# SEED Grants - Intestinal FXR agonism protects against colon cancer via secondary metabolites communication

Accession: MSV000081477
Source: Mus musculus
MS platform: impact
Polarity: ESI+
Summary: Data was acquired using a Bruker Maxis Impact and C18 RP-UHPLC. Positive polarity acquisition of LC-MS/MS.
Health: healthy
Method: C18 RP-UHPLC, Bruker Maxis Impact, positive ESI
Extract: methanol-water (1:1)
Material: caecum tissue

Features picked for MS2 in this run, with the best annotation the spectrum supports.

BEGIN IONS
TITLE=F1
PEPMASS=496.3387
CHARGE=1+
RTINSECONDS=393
104.107 11 C5H14NO+
105.111 3
125.001 3
133.101 3
184.073 100 C5H15NO4P+
313.273 6 C19H37O3+
431.326 4
478.319 5
479.309 9
480.324 4
496.339 12 precursor
END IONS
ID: Fragments are those of a lysophosphatidylcholine. Mass fits LPC 16:0, C24H50NO7P, as [M+H]+.

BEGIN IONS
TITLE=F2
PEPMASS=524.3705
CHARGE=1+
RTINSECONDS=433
86.097 5 C5H12N+
104.106 23 C5H14NO+
123.117 4 C9H15+
184.073 100 C5H15NO4P+
185.077 6
341.305 17 C21H41O3+
342.316 5 C24H40N+
524.371 11 precursor
END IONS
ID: LPC 18:0, C26H54NO7P, [M+H]+; lysophosphatidylcholine by its class-specific fragments.

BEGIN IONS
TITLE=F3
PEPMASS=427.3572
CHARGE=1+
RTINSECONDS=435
107.085 46 C8H11+
109.101 60 C8H13+
119.086 46 C9H11+
121.100 43
133.102 55 C10H13+
135.117 58 C10H15+
147.117 55 C11H15+
149.132 73 C11H17+
159.117 74 C12H15+
161.133 47 C12H17+
175.147 73
177.166 97
187.148 67 C14H19+
189.165 100 C14H21+
201.163 67 C15H21+
203.179 69 C15H23+
219.175 37 C15H23O+
409.347 71 C29H45O+ (H2O lost)
END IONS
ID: Ion formula C29H47O2+; adduct and structure open. Confidence 1.00.

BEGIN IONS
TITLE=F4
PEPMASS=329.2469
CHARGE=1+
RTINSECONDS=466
91.057 36
93.072 33
105.071 66
107.086 34 C8H11+
119.086 64 C9H11+
121.101 45 C9H13+
131.086 61 C10H11+
133.102 66 C10H13+
143.084 31
145.102 100 C11H13+
147.116 63 C11H15+
159.117 80 C12H15+
161.133 67 C12H17+
171.118 35 C13H15+
173.133 58 C13H17+
185.133 41 C14H17+
187.148 32 C14H19+
329.249 41 precursor
END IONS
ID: Ion formula C22H33O2+; adduct and structure open. Confidence 1.00.

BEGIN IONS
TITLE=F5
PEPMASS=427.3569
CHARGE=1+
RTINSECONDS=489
107.088 22
119.085 29 C9H11+
133.101 32 C10H13+
145.101 28 C11H13+
147.118 48 C11H15+
159.118 32 C12H15+
161.132 30 C12H17+
165.090 20 C10H13O2+
173.132 20 C13H17+
175.148 57 C13H19+
177.164 46 C13H21+
187.148 29 C14H19+
189.163 70 C14H21+
201.164 100 C15H21+
203.180 25 C15H23+
215.178 64
229.195 24 C17H25+
409.345 55 C29H45O+ (H2O lost)
END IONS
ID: Ion formula C29H47O2+; adduct and structure open. Confidence 1.00.

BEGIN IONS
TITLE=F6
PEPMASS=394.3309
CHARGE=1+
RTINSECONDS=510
82.067 7
95.087 19
108.081 8 C7H10N+
109.101 5 C8H13+
110.065 7
111.042 9
112.076 7 C6H10NO+
122.062 10
128.070 36 C6H10NO2+
140.071 85 C7H10NO2+
141.074 6
148.075 6 C9H10NO+
154.088 10
166.086 19 C9H12NO2+
167.092 7
266.286 16
376.321 16 C24H42NO2+ (H2O lost)
394.331 100 precursor
END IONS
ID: Ion formula C24H44NO3+; adduct and structure open. Confidence 0.96.
